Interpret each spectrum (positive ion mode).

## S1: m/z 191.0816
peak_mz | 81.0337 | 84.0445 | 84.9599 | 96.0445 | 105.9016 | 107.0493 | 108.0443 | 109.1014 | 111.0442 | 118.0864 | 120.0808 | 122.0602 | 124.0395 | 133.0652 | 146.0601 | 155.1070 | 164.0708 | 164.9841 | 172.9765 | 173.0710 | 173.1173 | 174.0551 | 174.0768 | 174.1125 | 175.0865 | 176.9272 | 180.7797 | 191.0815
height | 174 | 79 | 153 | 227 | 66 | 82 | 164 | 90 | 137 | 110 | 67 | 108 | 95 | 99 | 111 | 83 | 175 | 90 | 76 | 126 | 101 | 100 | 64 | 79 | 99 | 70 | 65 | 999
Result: Ion formula C10H11N2O2+; adduct and structure open. Estimated probability 0.97. Retention time: 1.6 min.
Annotated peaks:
81.0337 C5H5O+
84.0445 C4H6NO+
96.0445 C5H6NO+ (C5H5NO lost)
107.0493 C7H7O+ (C3H4N2O lost)
108.0443 C6H6NO+ (C4H5NO lost)
111.0442 C6H7O2+ (C4H4N2 lost)
120.0808 C8H10N+ (C2HNO2 lost)
122.0602 C7H8NO+ (C3H3NO lost)
124.0395 C6H6NO2+ (C4H5N lost)
133.0652 C9H9O+ (CH2N2O lost)
146.0601 C9H8NO+ (CH3NO lost)
164.0708 C9H10NO2+ (HCN lost)
173.0710 C10H9N2O+ (H2O lost)
174.0551 C10H8NO2+ (NH3 lost)
191.0815 C10H11N2O2+ (precursor)

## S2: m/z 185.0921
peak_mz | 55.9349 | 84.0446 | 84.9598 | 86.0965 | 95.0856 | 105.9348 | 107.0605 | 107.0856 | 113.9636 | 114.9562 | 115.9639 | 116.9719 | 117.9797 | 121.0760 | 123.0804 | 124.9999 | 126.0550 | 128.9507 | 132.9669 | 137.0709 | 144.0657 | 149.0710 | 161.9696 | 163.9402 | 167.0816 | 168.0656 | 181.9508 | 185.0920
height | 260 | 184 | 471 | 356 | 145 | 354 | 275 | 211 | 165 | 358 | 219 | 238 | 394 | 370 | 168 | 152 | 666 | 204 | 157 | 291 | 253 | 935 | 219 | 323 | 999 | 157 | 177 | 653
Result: Ion formula C8H13N2O3+; adduct and structure open. Estimated probability 0.97. Retention time: 1.7 min.
Annotated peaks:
84.0446 C4H6NO+
86.0965 C5H12N+ (C3HNO3 lost)
95.0856 C7H11+ (CH2N2O3 lost)
107.0605 C6H7N2+ (C2H6O3 lost)
121.0760 C7H9N2+ (CH2O2 + H2O lost)
126.0550 C6H8NO2+ (C2H5NO lost)
137.0709 C7H9N2O+ (CH4O2 lost)
144.0657 C6H10NO3+ (C2H3N lost)
149.0710 C8H9N2O+ (2 H2O lost)
167.0816 C8H11N2O2+ (H2O lost)
168.0656 C8H10NO3+ (NH3 lost)
185.0920 C8H13N2O3+ (precursor)
Candidates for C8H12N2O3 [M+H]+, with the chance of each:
4-pyrazin-2-ylbutane-1,2,3-triol, OCC(O)C(O)Cc1cnccn1, p=0.22
3-[3-(hydroxymethyl)pyrazin-2-yl]propane-1,2-diol, OCc1nccnc1CC(O)CO, p=0.06
something else, p=0.72

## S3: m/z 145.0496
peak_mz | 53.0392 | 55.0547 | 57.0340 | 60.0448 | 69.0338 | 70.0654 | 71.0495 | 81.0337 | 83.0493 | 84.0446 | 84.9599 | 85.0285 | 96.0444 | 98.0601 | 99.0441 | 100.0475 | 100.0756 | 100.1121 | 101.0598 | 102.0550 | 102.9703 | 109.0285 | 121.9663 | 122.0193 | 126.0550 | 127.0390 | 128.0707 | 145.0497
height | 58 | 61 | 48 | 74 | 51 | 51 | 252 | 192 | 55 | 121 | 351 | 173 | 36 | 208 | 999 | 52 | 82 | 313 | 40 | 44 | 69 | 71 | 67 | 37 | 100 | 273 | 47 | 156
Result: Ion formula C6H9O4+; adduct and structure open. Estimated probability 1.00. Retention time: 1.7 min.
Annotated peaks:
53.0392 C4H5+ (C2H4O4 lost)
55.0547 C4H7+ (C2H2O4 lost)
57.0340 C3H5O+ (C3H4O3 lost)
69.0338 C4H5O+ (C2H4O3 lost)
71.0495 C4H7O+ (C2H2O3 lost)
81.0337 C5H5O+ (CH2O2 + H2O lost)
83.0493 C5H7O+ (CH2O3 lost)
85.0285 C4H5O2+ (C2H4O2 lost)
99.0441 C5H7O2+ (CH2O2 lost)
101.0598 C5H9O2+ (CO2 lost)
109.0285 C6H5O2+ (2 H2O lost)
127.0390 C6H7O3+ (H2O lost)
145.0497 C6H9O4+ (precursor)

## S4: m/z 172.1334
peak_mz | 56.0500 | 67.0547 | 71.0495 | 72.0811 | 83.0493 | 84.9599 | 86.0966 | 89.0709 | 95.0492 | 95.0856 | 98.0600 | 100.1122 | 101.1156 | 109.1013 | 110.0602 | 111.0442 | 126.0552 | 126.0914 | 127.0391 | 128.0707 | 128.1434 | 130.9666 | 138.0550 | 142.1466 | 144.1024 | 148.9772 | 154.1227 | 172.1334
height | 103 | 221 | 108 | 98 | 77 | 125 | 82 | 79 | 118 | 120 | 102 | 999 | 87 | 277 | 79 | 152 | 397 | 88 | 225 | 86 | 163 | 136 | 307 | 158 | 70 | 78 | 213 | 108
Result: Ion formula C9H18NO2+; adduct and structure open. Estimated probability 1.00. Retention time: 2.4 min.
Annotated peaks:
67.0547 C5H7+
71.0495 C4H7O+
83.0493 C5H7O+ (C4H11NO lost)
95.0492 C6H7O+ (C3H11NO lost)
95.0856 C7H11+ (C2H7NO2 lost)
109.1013 C8H13+ (CH5NO2 lost)
154.1227 C9H16NO+ (H2O lost)
172.1334 C9H18NO2+ (precursor)

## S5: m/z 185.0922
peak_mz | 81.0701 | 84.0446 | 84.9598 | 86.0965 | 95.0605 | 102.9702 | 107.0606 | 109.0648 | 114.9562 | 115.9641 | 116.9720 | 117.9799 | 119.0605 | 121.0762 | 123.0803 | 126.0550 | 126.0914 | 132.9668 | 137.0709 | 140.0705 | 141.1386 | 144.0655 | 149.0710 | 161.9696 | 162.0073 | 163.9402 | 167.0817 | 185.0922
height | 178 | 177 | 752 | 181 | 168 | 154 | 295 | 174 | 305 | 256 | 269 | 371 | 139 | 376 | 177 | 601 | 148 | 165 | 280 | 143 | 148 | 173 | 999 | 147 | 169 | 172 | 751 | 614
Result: Ion formula C8H13N2O3+; adduct and structure open. Estimated probability 0.97. Retention time: 2.4 min.
Annotated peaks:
81.0701 C6H9+
84.0446 C4H6NO+
86.0965 C5H12N+ (C3HNO3 lost)
95.0605 C5H7N2+ (C3H6O3 lost)
107.0606 C6H7N2+ (C2H6O3 lost)
109.0648 C7H9O+ (CH4N2O2 lost)
119.0605 C7H7N2+ (CH6O3 lost)
121.0762 C7H9N2+ (CH2O2 + H2O lost)
126.0550 C6H8NO2+ (C2H5NO lost)
126.0914 C7H12NO+ (CHNO2 lost)
137.0709 C7H9N2O+ (CH4O2 lost)
140.0705 C7H10NO2+ (CH3NO lost)
144.0655 C6H10NO3+ (C2H3N lost)
149.0710 C8H9N2O+ (2 H2O lost)
167.0817 C8H11N2O2+ (H2O lost)
185.0922 C8H13N2O3+ (precursor)
Candidates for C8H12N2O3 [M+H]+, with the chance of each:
4-pyrazin-2-ylbutane-1,2,3-triol, OCC(O)C(O)Cc1cnccn1, p=0.22
3-[3-(hydroxymethyl)pyrazin-2-yl]propane-1,2-diol, OCc1nccnc1CC(O)CO, p=0.06
something else, p=0.72

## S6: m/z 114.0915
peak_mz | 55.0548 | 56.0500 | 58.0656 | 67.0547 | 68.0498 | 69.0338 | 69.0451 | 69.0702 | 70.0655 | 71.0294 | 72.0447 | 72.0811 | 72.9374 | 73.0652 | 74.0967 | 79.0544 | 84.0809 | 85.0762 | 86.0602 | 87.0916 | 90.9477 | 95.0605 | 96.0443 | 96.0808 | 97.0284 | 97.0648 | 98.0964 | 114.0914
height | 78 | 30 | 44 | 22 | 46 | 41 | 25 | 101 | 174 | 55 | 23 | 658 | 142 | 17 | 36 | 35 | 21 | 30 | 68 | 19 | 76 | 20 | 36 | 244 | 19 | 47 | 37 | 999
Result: Ion formula C6H12NO+; adduct and structure open. Estimated probability 1.00. Retention time: 2.7 min.
Annotated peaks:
55.0548 C4H7+ (C2H5NO lost)
56.0500 C3H6N+ (C3H6O lost)
58.0656 C3H8N+ (C3H4O lost)
68.0498 C4H6N+ (C2H6O lost)
69.0338 C4H5O+ (C2H7N lost)
69.0702 C5H9+ (CH3NO lost)
70.0655 C4H8N+ (C2H4O lost)
72.0811 C4H10N+ (C2H2O lost)
79.0544 C6H7+ (H2O + NH3 lost)
86.0602 C4H8NO+ (C2H4 lost)
96.0808 C6H10N+ (H2O lost)
97.0648 C6H9O+ (NH3 lost)
114.0914 C6H12NO+ (precursor)

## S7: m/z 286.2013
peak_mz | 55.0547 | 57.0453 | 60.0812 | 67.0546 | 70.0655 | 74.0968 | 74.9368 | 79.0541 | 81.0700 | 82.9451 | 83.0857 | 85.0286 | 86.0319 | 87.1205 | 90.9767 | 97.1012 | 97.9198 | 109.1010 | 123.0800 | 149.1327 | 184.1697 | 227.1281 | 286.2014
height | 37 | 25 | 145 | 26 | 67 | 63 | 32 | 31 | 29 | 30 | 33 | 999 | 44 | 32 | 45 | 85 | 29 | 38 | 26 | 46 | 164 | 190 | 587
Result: Lipid: CAR 8:1 (C15H27NO4, [M+H]+). Retention time: 3.0 min.
Annotated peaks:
60.0812 C3H10N+
70.0655 C4H8N+
74.0968 C4H12N+
85.0286 C4H5O2+
97.1012 C7H13+
149.1327 C11H17+
184.1697 C11H22NO+
227.1281 C12H19O4+ (C3H9N lost)
286.2014 C15H28NO4+ (precursor)

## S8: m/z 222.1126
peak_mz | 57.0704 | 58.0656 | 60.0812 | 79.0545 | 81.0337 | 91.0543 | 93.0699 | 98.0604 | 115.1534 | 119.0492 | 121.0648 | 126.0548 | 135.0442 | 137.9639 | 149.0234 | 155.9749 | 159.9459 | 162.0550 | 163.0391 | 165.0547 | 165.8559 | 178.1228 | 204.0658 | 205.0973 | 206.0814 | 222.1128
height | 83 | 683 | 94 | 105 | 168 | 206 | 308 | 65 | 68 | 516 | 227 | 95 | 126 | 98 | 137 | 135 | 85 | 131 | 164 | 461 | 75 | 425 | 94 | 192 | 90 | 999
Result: Ion formula C12H16NO3+; adduct and structure open. Estimated probability 0.99. Retention time: 3.0 min.
Annotated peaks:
57.0704 C4H9+
58.0656 C3H8N+
60.0812 C3H10N+
79.0545 C6H7+
81.0337 C5H5O+
91.0543 C7H7+
93.0699 C7H9+
98.0604 C5H8NO+
119.0492 C8H7O+
121.0648 C8H9O+
126.0548 C6H8NO2+ (C6H8O lost)
135.0442 C8H7O2+ (C4H9NO lost)
149.0234 C8H5O3+ (C4H11N lost)
162.0550 C9H8NO2+ (C3H8O lost)
163.0391 C9H7O3+ (C3H9N lost)
165.0547 C9H9O3+ (C3H7N lost)
178.1228 C11H16NO+ (CO2 lost)
206.0814 C11H12NO3+ (CH4 lost)
222.1128 C12H16NO3+ (precursor)

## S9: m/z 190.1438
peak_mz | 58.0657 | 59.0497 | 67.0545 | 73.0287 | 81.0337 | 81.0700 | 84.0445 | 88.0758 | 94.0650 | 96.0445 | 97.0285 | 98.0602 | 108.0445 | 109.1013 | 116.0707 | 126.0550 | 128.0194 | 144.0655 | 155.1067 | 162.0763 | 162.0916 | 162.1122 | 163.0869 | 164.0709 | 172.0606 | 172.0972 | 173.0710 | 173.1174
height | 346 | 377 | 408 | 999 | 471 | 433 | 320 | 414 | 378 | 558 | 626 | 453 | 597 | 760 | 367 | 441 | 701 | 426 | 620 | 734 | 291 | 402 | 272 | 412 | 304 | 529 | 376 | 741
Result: Ion formula C9H20NO3+; adduct and structure open. Estimated probability 0.96. Retention time: 3.0 min.
Annotated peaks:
59.0497 C3H7O+
67.0545 C5H7+
73.0287 C3H5O2+
81.0337 C5H5O+
81.0700 C6H9+
97.0285 C5H5O2+ (C4H15NO lost)
109.1013 C8H13+ (CH7NO3 lost)
155.1067 C9H15O2+ (H2O + NH3 lost)
162.1122 C7H16NO3+ (C2H4 lost)
173.1174 C9H17O3+ (NH3 lost)

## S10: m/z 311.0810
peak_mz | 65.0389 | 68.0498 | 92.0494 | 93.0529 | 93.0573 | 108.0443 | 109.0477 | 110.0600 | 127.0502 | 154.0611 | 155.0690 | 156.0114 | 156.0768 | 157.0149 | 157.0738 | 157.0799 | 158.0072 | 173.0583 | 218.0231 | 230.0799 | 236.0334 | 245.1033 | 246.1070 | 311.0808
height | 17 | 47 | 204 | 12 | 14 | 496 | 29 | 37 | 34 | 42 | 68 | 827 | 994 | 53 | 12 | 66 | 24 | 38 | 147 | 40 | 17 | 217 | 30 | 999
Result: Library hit: Sulfadimethoxine; C12H14N4O4S; [M+H]+; COc1cc(NS(=O)(=O)c2ccc(N)cc2)nc(OC)n1. Alternative with the same formula: Sulfadoxine (COc1ncnc(NS(=O)(=O)c2ccc(N)cc2)c1OC). Compound class: Benzenoids / Benzene and substituted derivatives. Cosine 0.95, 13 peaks. Retention time: 3.1 min.
Annotated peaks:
65.0389 C5H5+
92.0494 C6H6N+
108.0443 C6H6NO+
110.0600 C6H8NO+
127.0502 C5H7N2O2+
154.0611 C6H8N3O2+
156.0114 C6H6NO2S+
156.0768 C6H10N3O2+
218.0231 C6H8N3O4S+ (C6H7N lost)
245.1033 C12H13N4O2+ (H2O2S lost)
311.0808 C12H15N4O4S+ (precursor)

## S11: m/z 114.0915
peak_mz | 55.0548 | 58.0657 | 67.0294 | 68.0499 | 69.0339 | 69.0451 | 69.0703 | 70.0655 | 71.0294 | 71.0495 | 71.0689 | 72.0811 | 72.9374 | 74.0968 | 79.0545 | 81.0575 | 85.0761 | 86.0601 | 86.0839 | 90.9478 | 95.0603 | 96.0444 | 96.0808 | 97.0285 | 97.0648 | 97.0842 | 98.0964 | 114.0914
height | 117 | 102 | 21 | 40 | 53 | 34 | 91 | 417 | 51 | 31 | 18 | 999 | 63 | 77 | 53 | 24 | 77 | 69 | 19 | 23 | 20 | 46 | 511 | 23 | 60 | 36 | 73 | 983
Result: Ion formula C6H12NO+; adduct and structure open. Estimated probability 1.00. Retention time: 3.3 min.
Annotated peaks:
55.0548 C4H7+ (C2H5NO lost)
58.0657 C3H8N+ (C3H4O lost)
68.0499 C4H6N+ (C2H6O lost)
69.0339 C4H5O+ (C2H7N lost)
69.0703 C5H9+ (CH3NO lost)
70.0655 C4H8N+ (C2H4O lost)
72.0811 C4H10N+ (C2H2O lost)
79.0545 C6H7+ (H2O + NH3 lost)
86.0601 C4H8NO+ (C2H4 lost)
96.0808 C6H10N+ (H2O lost)
97.0648 C6H9O+ (NH3 lost)
114.0914 C6H12NO+ (precursor)

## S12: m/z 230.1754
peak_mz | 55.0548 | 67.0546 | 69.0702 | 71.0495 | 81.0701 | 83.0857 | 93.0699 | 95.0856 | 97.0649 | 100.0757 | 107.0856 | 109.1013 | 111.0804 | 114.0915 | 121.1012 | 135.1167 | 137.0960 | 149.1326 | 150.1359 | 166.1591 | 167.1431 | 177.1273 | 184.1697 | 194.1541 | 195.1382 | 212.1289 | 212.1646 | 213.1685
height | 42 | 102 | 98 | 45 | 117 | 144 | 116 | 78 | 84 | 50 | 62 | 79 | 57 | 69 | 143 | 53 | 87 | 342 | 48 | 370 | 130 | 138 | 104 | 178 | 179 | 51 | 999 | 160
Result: Likely formula C12H23NO3 ([M+H]+, ion C12H24NO3+). Likely class: Fatty Acyls. Estimated probability 0.95. Retention time: 3.4 min.
Annotated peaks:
55.0548 C4H7+
67.0546 C5H7+
69.0702 C5H9+
71.0495 C4H7O+
81.0701 C6H9+
83.0857 C6H11+
93.0699 C7H9+
95.0856 C7H11+
97.0649 C6H9O+
100.0757 C5H10NO+
107.0856 C8H11+
109.1013 C8H13+
111.0804 C7H11O+
114.0915 C6H12NO+
121.1012 C9H13+
135.1167 C10H15+ (C2H9NO3 lost)
137.0960 C9H13O+ (C3H11NO2 lost)
149.1326 C11H17+ (CH7NO3 lost)
166.1591 C11H20N+ (CH2O2 + H2O lost)
167.1431 C11H19O+ (CH5NO2 lost)
177.1273 C12H17O+ (2 H2O + NH3 lost)
184.1697 C11H22NO+ (CH2O2 lost)
194.1541 C12H20NO+ (2 H2O lost)
195.1382 C12H19O2+ (H2O + NH3 lost)
212.1646 C12H22NO2+ (H2O lost)
Candidates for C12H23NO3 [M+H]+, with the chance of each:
12-amino-12-oxododecanoic acid, NC(=O)CCCCCCCCCCC(=O)O (in silico), p=0.21
something else, p=0.79

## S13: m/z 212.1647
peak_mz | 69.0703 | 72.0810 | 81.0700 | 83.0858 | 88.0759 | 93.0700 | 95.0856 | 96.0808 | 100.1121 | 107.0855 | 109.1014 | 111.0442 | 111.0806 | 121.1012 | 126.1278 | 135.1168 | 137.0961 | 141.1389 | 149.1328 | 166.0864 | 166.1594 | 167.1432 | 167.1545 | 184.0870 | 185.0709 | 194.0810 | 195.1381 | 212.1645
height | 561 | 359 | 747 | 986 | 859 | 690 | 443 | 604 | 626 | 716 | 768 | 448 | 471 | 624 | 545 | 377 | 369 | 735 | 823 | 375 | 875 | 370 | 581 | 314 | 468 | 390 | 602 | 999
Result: Ion formula C12H22NO2+; adduct and structure open. Estimated probability 1.00. Retention time: 3.4 min.
Annotated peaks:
69.0703 C5H9+
72.0810 C4H10N+
81.0700 C6H9+
83.0858 C6H11+
88.0759 C4H10NO+
93.0700 C7H9+
95.0856 C7H11+
96.0808 C6H10N+
100.1121 C6H14N+
107.0855 C8H11+
109.1014 C8H13+
111.0442 C6H7O2+
111.0806 C7H11O+
121.1012 C9H13+ (C3H9NO2 lost)
126.1278 C8H16N+ (C4H6O2 lost)
135.1168 C10H15+ (C2H7NO2 lost)
137.0961 C9H13O+ (C3H9NO lost)
149.1328 C11H17+ (CH5NO2 lost)
166.1594 C11H20N+ (CH2O2 lost)
167.1432 C11H19O+ (CH3NO lost)
195.1381 C12H19O2+ (NH3 lost)
212.1645 C12H22NO2+ (precursor)

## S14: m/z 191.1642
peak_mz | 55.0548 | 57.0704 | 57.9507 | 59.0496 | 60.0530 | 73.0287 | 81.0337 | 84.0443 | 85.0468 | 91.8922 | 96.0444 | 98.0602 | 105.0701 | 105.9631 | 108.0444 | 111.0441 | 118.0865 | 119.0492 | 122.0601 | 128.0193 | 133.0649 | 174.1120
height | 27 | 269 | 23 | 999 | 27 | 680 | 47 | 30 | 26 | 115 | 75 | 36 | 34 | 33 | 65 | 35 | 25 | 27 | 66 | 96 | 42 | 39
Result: Likely formula C10H22O3 ([M+H]+, ion C10H23O3+). Likely class: Organooxygen compounds. Estimated probability 0.96. Retention time: 3.4 min.
Annotated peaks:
57.0704 C4H9+
59.0496 C3H7O+
73.0287 C3H5O2+
Candidates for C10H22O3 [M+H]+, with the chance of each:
1-(1-butoxypropan-2-yloxy)propan-2-ol, CCCCOCC(C)OCC(C)O, p=0.22
2-(2-butoxypropoxy)propan-1-ol, CCCCOC(C)COC(C)CO, p=0.06
3-(3-butoxypropoxy)propan-1-ol, CCCCOCCCOCCCO (in silico), p=0.04
something else, p=0.68

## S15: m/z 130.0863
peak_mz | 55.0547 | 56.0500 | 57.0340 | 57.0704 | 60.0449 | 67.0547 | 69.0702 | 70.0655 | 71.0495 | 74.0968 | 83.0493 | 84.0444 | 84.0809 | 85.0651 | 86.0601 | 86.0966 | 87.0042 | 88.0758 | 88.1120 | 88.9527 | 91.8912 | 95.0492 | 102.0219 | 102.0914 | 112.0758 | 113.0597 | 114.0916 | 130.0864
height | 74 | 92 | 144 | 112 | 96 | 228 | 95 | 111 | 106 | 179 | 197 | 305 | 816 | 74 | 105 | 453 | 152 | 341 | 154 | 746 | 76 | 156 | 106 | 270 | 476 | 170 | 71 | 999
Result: Ion formula C6H12NO2+; adduct and structure open. Possibly formed in the source. Estimated probability 0.97. Retention time: 3.5 min.
Annotated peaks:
55.0547 C4H7+ (C2H5NO2 lost)
56.0500 C3H6N+ (C3H6O2 lost)
57.0340 C3H5O+ (C3H7NO lost)
57.0704 C4H9+ (C2H3NO2 lost)
60.0449 C2H6NO+ (C4H6O lost)
67.0547 C5H7+ (CH5NO2 lost)
69.0702 C5H9+ (CH3NO2 lost)
70.0655 C4H8N+ (C2H4O2 lost)
71.0495 C4H7O+ (C2H5NO lost)
74.0968 C4H12N+ (C2O2 lost)
83.0493 C5H7O+ (CH5NO lost)
84.0444 C4H6NO+ (C2H6O lost)
84.0809 C5H10N+ (CH2O2 lost)
85.0651 C5H9O+ (CH3NO lost)
86.0601 C4H8NO+ (C2H4O lost)
86.0966 C5H12N+ (CO2 lost)
88.0758 C4H10NO+ (C2H2O lost)
95.0492 C6H7O+ (H2O + NH3 lost)
102.0914 C5H12NO+ (CO lost)
112.0758 C6H10NO+ (H2O lost)
113.0597 C6H9O2+ (NH3 lost)
130.0864 C6H12NO2+ (precursor)

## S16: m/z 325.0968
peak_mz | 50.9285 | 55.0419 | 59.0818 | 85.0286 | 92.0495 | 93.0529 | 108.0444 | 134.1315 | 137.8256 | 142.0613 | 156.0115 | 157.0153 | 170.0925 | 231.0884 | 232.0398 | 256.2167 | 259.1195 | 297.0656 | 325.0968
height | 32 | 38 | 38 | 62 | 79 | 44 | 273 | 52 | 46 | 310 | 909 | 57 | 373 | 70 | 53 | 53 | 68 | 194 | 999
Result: Likely formula C13H16N4O4S ([M+H]+, ion C13H17N4O4S+). Likely class: Benzene and substituted derivatives. Estimated probability 0.98. Retention time: 3.5 min.
Annotated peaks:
85.0286 C4H5O2+
92.0495 C6H6N+
108.0444 C6H6NO+
142.0613 C5H8N3O2+
156.0115 C6H6NO2S+
170.0925 C7H12N3O2+
231.0884 C11H11N4O2+ (C2H6O2S lost)
232.0398 C7H10N3O4S+ (C6H7N lost)
259.1195 C13H15N4O2+ (H2O2S lost)
297.0656 C11H13N4O4S+ (C2H4 lost)
325.0968 C13H17N4O4S+ (precursor)
Candidates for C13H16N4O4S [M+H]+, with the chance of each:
CCOc1nc(NS(=O)(=O)c2ccc(N)cc2)cc(OC)n1 (in silico), p=0.09
CCOc1cc(NS(=O)(=O)c2ccc(N)cc2)nc(OC)n1 (in silico), p=0.05
CCOc1cc(OC)nc(NS(=O)(=O)c2ccc(N)cc2)n1 (in silico), p=0.03
something else, p=0.83

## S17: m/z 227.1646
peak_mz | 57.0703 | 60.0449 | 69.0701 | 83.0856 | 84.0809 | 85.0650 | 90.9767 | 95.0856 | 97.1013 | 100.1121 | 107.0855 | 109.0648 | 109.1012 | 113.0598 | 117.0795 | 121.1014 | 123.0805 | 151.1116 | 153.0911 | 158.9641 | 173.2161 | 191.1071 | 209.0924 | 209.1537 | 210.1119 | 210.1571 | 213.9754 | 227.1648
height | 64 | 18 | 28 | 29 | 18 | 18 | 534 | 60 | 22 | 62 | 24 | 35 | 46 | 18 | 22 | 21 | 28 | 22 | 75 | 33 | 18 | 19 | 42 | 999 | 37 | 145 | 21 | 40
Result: Likely formula C13H22O3 ([M+H]+, ion C13H23O3+). Estimated probability 0.95. Retention time: 3.6 min.
Annotated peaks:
57.0703 C4H9+
95.0856 C7H11+
109.1012 C8H13+
153.0911 C9H13O2+ (C4H10O lost)
209.1537 C13H21O2+ (H2O lost)
227.1648 C13H23O3+ (precursor)

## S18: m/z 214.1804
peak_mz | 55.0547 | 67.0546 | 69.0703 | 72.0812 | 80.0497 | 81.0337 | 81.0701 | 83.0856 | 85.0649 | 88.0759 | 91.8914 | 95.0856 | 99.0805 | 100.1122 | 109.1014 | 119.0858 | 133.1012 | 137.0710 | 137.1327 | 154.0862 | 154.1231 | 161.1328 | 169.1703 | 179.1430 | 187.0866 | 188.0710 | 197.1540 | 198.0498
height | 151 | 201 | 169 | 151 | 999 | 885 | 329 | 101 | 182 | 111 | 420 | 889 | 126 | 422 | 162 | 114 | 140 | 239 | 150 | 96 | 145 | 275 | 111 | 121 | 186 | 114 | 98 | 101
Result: Ion formula C12H24NO2+; adduct and structure open. Estimated probability 1.00. Retention time: 3.6 min.
Annotated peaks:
55.0547 C4H7+
67.0546 C5H7+
69.0703 C5H9+
81.0337 C5H5O+
81.0701 C6H9+
83.0856 C6H11+
85.0649 C5H9O+
95.0856 C7H11+
99.0805 C6H11O+
109.1014 C8H13+
119.0858 C9H11+ (C3H13NO2 lost)
133.1012 C10H13+ (C2H11NO2 lost)
137.1327 C10H17+ (C2H7NO2 lost)
154.1231 C9H16NO+ (C3H8O lost)
161.1328 C12H17+ (2 H2O + NH3 lost)
179.1430 C12H19O+ (H2O + NH3 lost)
197.1540 C12H21O2+ (NH3 lost)

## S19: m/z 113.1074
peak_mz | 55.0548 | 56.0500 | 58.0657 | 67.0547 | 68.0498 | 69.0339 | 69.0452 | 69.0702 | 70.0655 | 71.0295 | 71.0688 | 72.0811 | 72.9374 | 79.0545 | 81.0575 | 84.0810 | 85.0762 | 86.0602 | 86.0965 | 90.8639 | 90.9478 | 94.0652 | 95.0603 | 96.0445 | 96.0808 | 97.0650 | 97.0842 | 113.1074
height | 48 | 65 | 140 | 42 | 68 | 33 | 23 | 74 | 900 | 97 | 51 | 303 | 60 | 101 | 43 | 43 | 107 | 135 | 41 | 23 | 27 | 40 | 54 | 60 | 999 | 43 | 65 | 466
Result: Ion formula C6H13N2+; adduct and structure open. Estimated probability 1.00. Retention time: 3.6 min.
Annotated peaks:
55.0548 C4H7+ (C2H6N2 lost)
56.0500 C3H6N+ (C3H7N lost)
58.0657 C3H8N+ (C3H5N lost)
67.0547 C5H7+ (CH6N2 lost)
68.0498 C4H6N+ (C2H7N lost)
69.0702 C5H9+ (CH4N2 lost)
70.0655 C4H8N+ (C2H5N lost)
72.0811 C4H10N+ (C2H3N lost)
84.0810 C5H10N+ (CH3N lost)
85.0762 C4H9N2+ (C2H4 lost)
86.0965 C5H12N+ (HCN lost)
96.0808 C6H10N+ (NH3 lost)
113.1074 C6H13N2+ (precursor)

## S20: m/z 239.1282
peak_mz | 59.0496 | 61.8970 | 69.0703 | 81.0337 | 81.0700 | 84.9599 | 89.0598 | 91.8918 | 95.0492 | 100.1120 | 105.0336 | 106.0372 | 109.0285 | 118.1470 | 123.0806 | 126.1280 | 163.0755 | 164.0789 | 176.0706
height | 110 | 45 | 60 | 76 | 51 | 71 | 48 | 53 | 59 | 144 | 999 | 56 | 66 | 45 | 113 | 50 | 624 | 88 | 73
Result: Likely formula C13H18O4 ([M+H]+, ion C13H19O4+). Estimated probability 0.94. Retention time: 3.7 min.
Annotated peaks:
59.0496 C3H7O+
69.0703 C5H9+
81.0337 C5H5O+
81.0700 C6H9+
89.0598 C4H9O2+
95.0492 C6H7O+
105.0336 C7H5O+
109.0285 C6H5O2+
123.0806 C8H11O+
163.0755 C10H11O2+ (C3H8O2 lost)
Candidates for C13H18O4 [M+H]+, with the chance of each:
2-[2-(2-methoxyethoxy)ethoxy]-1-phenylethanone, COCCOCCOCC(=O)c1ccccc1, p=0.14
1-(2-hydroxypropoxy)propan-2-yl benzoate, CC(O)COCC(C)OC(=O)c1ccccc1, p=0.09
something else, p=0.77

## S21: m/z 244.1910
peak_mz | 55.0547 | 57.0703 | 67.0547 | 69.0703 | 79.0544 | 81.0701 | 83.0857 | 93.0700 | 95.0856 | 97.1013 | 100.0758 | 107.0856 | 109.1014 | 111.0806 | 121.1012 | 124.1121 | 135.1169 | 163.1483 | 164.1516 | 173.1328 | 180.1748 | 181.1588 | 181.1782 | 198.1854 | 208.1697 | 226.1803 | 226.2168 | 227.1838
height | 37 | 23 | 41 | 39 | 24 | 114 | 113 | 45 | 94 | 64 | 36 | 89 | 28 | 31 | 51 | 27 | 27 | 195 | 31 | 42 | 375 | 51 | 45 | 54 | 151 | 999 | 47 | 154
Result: Likely formula C13H25NO3 ([M+H]+, ion C13H26NO3+). Likely class: Fatty Acyls. Estimated probability 0.98. Retention time: 3.7 min.
Annotated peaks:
67.0547 C5H7+
81.0701 C6H9+
83.0857 C6H11+
93.0700 C7H9+
95.0856 C7H11+
97.1013 C7H13+
107.0856 C8H11+
121.1012 C9H13+
163.1483 C12H19+ (CH7NO3 lost)
173.1328 C13H17+ (H9NO3 lost)
180.1748 C12H22N+ (CH2O2 + H2O lost)
181.1588 C12H21O+ (CH5NO2 lost)
198.1854 C12H24NO+ (CH2O2 lost)
208.1697 C13H22NO+ (2 H2O lost)
226.1803 C13H24NO2+ (H2O lost)
Candidates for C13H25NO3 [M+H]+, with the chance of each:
13-amino-13-oxotridecanoic acid, NC(=O)CCCCCCCCCCCC(=O)O (in silico), p=0.21
something else, p=0.79

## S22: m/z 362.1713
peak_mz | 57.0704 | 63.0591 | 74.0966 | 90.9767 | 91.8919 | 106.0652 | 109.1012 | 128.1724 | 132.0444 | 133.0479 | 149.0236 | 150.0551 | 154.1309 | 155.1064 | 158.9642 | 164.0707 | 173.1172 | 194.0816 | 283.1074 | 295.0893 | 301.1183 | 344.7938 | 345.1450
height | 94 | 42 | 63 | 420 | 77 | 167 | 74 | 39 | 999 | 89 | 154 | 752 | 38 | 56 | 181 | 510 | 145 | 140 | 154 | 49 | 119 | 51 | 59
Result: Likely formula C18H20N2O5 ([M+NH4]+, ion C18H24N3O5+). Likely class: Benzene and substituted derivatives. Estimated probability 0.96. Retention time: 3.7 min.
Annotated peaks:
57.0704 C4H9+
74.0966 C4H12N+
106.0652 C7H8N+
109.1012 C8H13+
132.0444 C8H6NO+
149.0236 C8H5O3+
150.0551 C8H8NO2+
155.1064 C9H15O2+
164.0707 C9H10NO2+
173.1172 C9H17O3+
194.0816 C10H12NO3+
283.1074 C16H15N2O3+ (C2H9NO2 lost)
301.1183 C16H17N2O4+ (C2H7NO lost)
345.1450 C18H21N2O5+ (NH3 lost)
Candidates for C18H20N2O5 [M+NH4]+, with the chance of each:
COC(=O)Nc1ccc(Cc2ccc(NC(=O)OCCO)cc2)cc1 (in silico), p=0.22
something else, p=0.78

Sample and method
Source: Homo sapiens
Acquired on: Q Exactive
Run details: material: human milk
Tags: Human milk, Breastmilk
